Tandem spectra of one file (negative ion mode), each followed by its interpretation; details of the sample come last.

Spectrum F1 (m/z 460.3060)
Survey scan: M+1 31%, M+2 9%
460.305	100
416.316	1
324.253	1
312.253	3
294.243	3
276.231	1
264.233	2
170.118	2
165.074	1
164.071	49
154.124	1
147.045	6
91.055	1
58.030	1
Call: Ion formula C27H42NO5-; adduct and structure open. Class: Carboxylic acids and derivatives. Observed at 5.2 min. Energy setting: 30.
Peak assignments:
- 147.045 C9H7O2-
- 164.071 C9H10NO2-
- 294.243 C18H32NO2-
- 312.253 C18H34NO3-
- 460.305 C27H42NO5- precursor

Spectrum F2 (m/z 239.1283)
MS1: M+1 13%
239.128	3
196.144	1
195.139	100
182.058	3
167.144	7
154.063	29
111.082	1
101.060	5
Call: Likely formula C13H20O4 ([M-H]-, ion C13H19O4-). Observed at 5.2 min. Energy setting: 30.
Peak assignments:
- 101.060 C5H9O2-
- 154.063 C8H10O3-•
- 167.144 C11H19O- loss of C2O3
- 195.139 C12H19O2- loss of CO2
- 239.128 C13H19O4- precursor
Chance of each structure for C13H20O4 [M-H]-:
- 0.07 CC(C)CC(=O)C1=C(O)C(CC(C)C)OC1=O
- 0.07 CC(C)(C)C(=O)C1(O)OC(=O)C=C1C(C)(C)C (in silico)
- 0.86 none of these

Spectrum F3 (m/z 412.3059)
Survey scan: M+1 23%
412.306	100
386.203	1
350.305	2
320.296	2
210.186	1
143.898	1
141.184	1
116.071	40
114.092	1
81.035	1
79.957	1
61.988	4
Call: Ion formula C23H42NO5-; adduct and structure open. Class: Carboxylic acids and derivatives. Observed at 5.0 min. Energy setting: 30.
Peak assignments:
- 116.071 C5H10NO2-
- 350.305 C22H40NO2- loss of CH2O3
- 412.306 C23H42NO5- precursor

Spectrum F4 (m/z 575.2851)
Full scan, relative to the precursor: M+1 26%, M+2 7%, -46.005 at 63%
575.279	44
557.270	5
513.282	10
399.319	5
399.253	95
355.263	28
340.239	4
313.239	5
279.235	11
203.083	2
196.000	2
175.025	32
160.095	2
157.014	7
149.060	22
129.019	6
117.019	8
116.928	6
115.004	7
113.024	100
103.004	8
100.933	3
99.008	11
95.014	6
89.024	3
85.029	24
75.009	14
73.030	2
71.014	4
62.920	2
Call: Ion formula C31H43O10-; adduct and structure open. Observed at 5.2 min. Energy setting: 30.
Peak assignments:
- 71.014 C3H3O2-
- 75.009 C2H3O3-
- 85.029 C4H5O2-
- 95.014 C5H3O2-
- 99.008 C4H3O3-
- 103.004 C3H3O4-
- 113.024 C5H5O3-
- 115.004 C4H3O4-
- 117.019 C4H5O4-
- 129.019 C5H5O4-
- 149.060 C9H9O2-
- 157.014 C6H5O5-
- 175.025 C6H7O6-
- 355.263 C24H35O2-
- 399.253 C25H35O4-
- 575.279 C31H43O10- precursor

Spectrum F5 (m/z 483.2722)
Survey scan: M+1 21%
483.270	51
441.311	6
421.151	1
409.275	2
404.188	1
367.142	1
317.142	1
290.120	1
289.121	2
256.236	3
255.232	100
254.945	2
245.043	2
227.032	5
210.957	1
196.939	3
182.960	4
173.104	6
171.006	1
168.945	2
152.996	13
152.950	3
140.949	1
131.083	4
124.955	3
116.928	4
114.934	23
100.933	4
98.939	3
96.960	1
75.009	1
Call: Lipid: LPG 16:0 (C22H45O9P, [M-H]-). Observed at 5.1 min. Energy setting: 30.
Peak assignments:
- 152.996 C3H6O5P-
- 227.032 C6H12O7P-
- 255.232 C16H31O2-
- 483.270 C22H44O9P- precursor

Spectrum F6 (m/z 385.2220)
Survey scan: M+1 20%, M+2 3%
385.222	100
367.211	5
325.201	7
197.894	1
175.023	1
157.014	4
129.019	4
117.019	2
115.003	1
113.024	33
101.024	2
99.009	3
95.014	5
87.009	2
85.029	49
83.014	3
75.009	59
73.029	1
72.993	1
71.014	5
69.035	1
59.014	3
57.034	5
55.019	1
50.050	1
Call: Ion formula C20H33O7-; adduct and structure open. Observed at 5.2 min. Energy setting: 30.
Peak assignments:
- 57.034 C3H5O-
- 59.014 C2H3O2-
- 71.014 C3H3O2-
- 75.009 C2H3O3-
- 83.014 C4H3O2-
- 85.029 C4H5O2-
- 95.014 C5H3O2-
- 99.009 C4H3O3-
- 113.024 C5H5O3-
- 129.019 C5H5O4-
- 157.014 C6H5O5-
- 325.201 C18H29O5- loss of C2H4O2
- 367.211 C20H31O6- loss of H2O
- 385.222 C20H33O7- precursor

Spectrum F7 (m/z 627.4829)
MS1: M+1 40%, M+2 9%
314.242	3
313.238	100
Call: Ion formula C36H67O8-; adduct and structure open. Class: Fatty Acyls. Observed at 5.1 min. Energy setting: 30.
Peak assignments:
- 313.238 C18H33O4-

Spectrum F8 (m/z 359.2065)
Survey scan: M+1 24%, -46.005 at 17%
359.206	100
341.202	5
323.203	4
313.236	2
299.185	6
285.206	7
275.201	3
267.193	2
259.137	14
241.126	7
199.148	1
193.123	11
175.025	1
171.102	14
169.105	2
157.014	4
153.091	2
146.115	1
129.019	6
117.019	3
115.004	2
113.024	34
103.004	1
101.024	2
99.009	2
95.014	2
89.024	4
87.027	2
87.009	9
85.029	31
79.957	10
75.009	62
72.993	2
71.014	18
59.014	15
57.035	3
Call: Ion formula C18H31O7-; adduct and structure open. Observed at 5.1 min. Energy setting: 30.
Peak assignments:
- 57.035 C3H5O-
- 59.014 C2H3O2-
- 71.014 C3H3O2-
- 75.009 C2H3O3-
- 85.029 C4H5O2-
- 87.009 C3H3O3-
- 89.024 C3H5O3-
- 113.024 C5H5O3-
- 117.019 C4H5O4-
- 129.019 C5H5O4-
- 157.014 C6H5O5-
- 171.102 C9H15O3-
- 193.123 C12H17O2-
- 285.206 C16H29O4- loss of C2H2O3
- 299.185 C16H27O5- loss of C2H4O2
- 359.206 C18H31O7- precursor

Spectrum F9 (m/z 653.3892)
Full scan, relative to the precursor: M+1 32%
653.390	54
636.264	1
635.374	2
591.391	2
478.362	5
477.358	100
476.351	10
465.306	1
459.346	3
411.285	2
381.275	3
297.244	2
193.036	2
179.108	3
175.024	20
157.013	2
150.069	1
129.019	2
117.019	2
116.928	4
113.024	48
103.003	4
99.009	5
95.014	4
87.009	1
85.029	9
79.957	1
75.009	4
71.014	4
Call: Ion formula C35H57O11-; adduct and structure open. Observed at 5.2 min. Energy setting: 30.
Peak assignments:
- 71.014 C3H3O2-
- 75.009 C2H3O3-
- 85.029 C4H5O2-
- 99.009 C4H3O3-
- 103.003 C3H3O4-
- 113.024 C5H5O3-
- 175.024 C6H7O6-
- 476.351 C29H48O5-•
- 477.358 C29H49O5-
- 653.390 C35H57O11- precursor

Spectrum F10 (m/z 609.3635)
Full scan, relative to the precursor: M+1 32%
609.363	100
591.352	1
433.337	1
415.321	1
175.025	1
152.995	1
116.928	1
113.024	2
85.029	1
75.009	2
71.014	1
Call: Likely formula C33H54O10 ([M-H]-, ion C33H53O10-). Observed at 5.0 min. Energy setting: 30.
Peak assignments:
- 71.014 C3H3O2-
- 75.009 C2H3O3-
- 85.029 C4H5O2-
- 113.024 C5H5O3-
- 175.025 C6H7O6-
- 415.321 C27H43O3-
- 591.352 C33H51O9- loss of H2O
- 609.363 C33H53O10- precursor
Chance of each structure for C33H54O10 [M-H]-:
- 0.14 CCC1C(O)C2C3CCC(C(C)CCC(=O)O)C3(C)CCC2C2(C)CCC(OC3OC(C(=O)O)C(O)C(O)C3O)CC12C
- 0.07 O=C(O)CCCCCCCCCCCCCCCCCCCCc1cc(O)cc(OC2OC(C(=O)O)C(O)C(O)C2O)c1 (in silico)
- 0.79 none of these

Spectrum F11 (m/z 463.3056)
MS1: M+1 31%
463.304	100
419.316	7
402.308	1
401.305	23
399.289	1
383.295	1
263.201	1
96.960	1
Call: Ion formula C27H43O6-; adduct and structure open. Class: Steroids and steroid derivatives. Observed at 5.1 min. Energy setting: 30.
Peak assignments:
- 383.295 C26H39O2- loss of CH4O4
- 399.289 C26H39O3- loss of CH2O2 + H2O
- 401.305 C26H41O3- loss of CH2O3
- 419.316 C26H43O4- loss of CO2
- 463.304 C27H43O6- precursor

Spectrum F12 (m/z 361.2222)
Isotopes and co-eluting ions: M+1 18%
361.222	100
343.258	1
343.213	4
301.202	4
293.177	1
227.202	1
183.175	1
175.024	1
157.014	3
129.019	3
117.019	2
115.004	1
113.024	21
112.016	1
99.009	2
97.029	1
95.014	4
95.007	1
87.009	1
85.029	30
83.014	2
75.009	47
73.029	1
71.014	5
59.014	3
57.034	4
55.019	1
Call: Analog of Androsterone glucuronide (CC12CCC3C(CCC4CC(OC5OC(C(=O)O)C(O)C(O)C5O)CCC43C)C1CCC2=O); mass difference -104.0262, -C7H4O. That gives C18H34O7 ([M-H]-). Observed at 5.3 min. Energy setting: 30.
Peak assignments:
- 55.019 C3H3O-
- 57.034 C3H5O-
- 59.014 C2H3O2-
- 71.014 C3H3O2-
- 73.029 C3H5O2-
- 75.009 C2H3O3-
- 83.014 C4H3O2-
- 85.029 C4H5O2-
- 87.009 C3H3O3-
- 95.014 C5H3O2-
- 99.009 C4H3O3-
- 113.024 C5H5O3-
- 115.004 C4H3O4-
- 117.019 C4H5O4-
- 129.019 C5H5O4-
- 157.014 C6H5O5-
- 175.024 C6H7O6-
- 183.175 C12H23O-
- 227.202 C14H27O2-
- 301.202 C16H29O5- loss of C2H4O2
- 361.222 C18H33O7- precursor

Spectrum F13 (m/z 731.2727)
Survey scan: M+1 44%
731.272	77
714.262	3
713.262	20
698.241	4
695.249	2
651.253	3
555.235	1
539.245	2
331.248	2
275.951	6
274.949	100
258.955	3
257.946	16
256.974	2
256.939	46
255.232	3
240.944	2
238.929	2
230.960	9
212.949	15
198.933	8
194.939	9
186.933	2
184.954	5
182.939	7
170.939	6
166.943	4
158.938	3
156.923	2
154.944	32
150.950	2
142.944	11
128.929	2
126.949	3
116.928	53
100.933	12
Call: Not annotated. Observed at 5.0 min. Energy setting: 30.

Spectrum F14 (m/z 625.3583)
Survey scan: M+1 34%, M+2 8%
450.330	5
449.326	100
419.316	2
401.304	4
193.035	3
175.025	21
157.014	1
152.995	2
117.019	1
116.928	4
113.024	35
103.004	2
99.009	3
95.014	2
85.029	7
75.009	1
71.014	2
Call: Ion formula C33H53O11-; adduct and structure open. Class: Steroids and steroid derivatives. Observed at 5.0 min. Energy setting: 30.
Peak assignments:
- 85.029 C4H5O2-
- 113.024 C5H5O3-
- 175.025 C6H7O6-
- 449.326 C27H45O5-

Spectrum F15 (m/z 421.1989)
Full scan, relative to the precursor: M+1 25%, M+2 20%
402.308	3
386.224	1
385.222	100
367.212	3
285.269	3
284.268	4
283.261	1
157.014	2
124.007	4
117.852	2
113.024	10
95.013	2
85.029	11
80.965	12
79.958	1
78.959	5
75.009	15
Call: Likely formula C20H34O7 ([M+Cl]-, ion C20H34ClO7-). Another ion of the same compound would help confirm this. Observed at 5.1 min. Energy setting: 30.
Peak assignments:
- 75.009 C2H3O3-
- 78.959 CClO2-
- 85.029 C4H5O2-
- 113.024 C5H5O3-
- 385.222 C20H33O7- loss of HCl

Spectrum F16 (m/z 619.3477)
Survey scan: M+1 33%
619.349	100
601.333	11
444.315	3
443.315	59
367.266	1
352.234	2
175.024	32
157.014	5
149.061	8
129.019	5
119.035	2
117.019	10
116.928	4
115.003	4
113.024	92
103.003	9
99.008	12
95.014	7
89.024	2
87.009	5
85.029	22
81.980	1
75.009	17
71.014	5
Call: Ion formula C34H51O10-; adduct and structure open. Observed at 5.2 min. Energy setting: 30.
Peak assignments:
- 71.014 C3H3O2-
- 75.009 C2H3O3-
- 85.029 C4H5O2-
- 87.009 C3H3O3-
- 95.014 C5H3O2-
- 99.008 C4H3O3-
- 103.003 C3H3O4-
- 113.024 C5H5O3-
- 115.003 C4H3O4-
- 117.019 C4H5O4-
- 129.019 C5H5O4-
- 149.061 C9H9O2-
- 157.014 C6H5O5-
- 175.024 C6H7O6-
- 443.315 C28H43O4-
- 619.349 C34H51O10- precursor

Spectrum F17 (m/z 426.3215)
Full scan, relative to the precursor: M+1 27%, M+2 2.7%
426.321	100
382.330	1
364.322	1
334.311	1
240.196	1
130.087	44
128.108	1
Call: Likely formula C24H45NO5 ([M-H]-, ion C24H44NO5-). Class: Carboxylic acids and derivatives. Observed at 5.2 min. Energy setting: 30.
Peak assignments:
- 130.087 C6H12NO2-
- 426.321 C24H44NO5- precursor
Chance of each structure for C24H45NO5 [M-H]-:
- 0.09 CC(C)CC(NC(=O)CCCCCCCC1OC1CCCCCCCCO)C(=O)O (in silico)
- 0.08 CCC(C)C(NC(=O)CCCCCCCC1OC1CCCCCCCCO)C(=O)O (in silico)
- 0.83 none of these

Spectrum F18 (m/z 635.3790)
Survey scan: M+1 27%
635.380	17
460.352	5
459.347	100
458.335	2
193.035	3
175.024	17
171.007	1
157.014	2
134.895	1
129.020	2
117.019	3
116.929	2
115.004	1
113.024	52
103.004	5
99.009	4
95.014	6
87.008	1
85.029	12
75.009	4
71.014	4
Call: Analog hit: Olean-12-en-28-oic acid, 3-(beta-D-glucopyranuronosyloxy)-23-hydroxy-, (3beta,5xi,9xi,18xi)- | CC1(C)CCC2(C(=O)O)CCC3(C)C(=CCC4C5(C)CCC(OC6OC(C(=O)O)C(O)C(O)C6O)C(C)(CO)C5CCC43C)C2C1 | [M-H]- | delta -12.0000 | -C. So [M-H]- of C35H56O10. The link is tentative. Observed at 5.1 min. Energy setting: 30.
Peak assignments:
- 71.014 C3H3O2-
- 75.009 C2H3O3-
- 85.029 C4H5O2-
- 87.008 C3H3O3-
- 99.009 C4H3O3-
- 113.024 C5H5O3-
- 117.019 C4H5O4-
- 129.020 C5H5O4-
- 157.014 C6H5O5-
- 175.024 C6H7O6-
- 459.347 C29H47O4-
- 635.380 C35H55O10- precursor

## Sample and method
Source: Mus musculus
Acquired on: Thermo Orbitrap Exploris 120
Sample: material: ileal contents; dose: 24 mg/kg; extract: 80% methanol-water; time: 8 weeks; strain: C57BL/6J; treatment: sodium fluoride (gavage)
Study: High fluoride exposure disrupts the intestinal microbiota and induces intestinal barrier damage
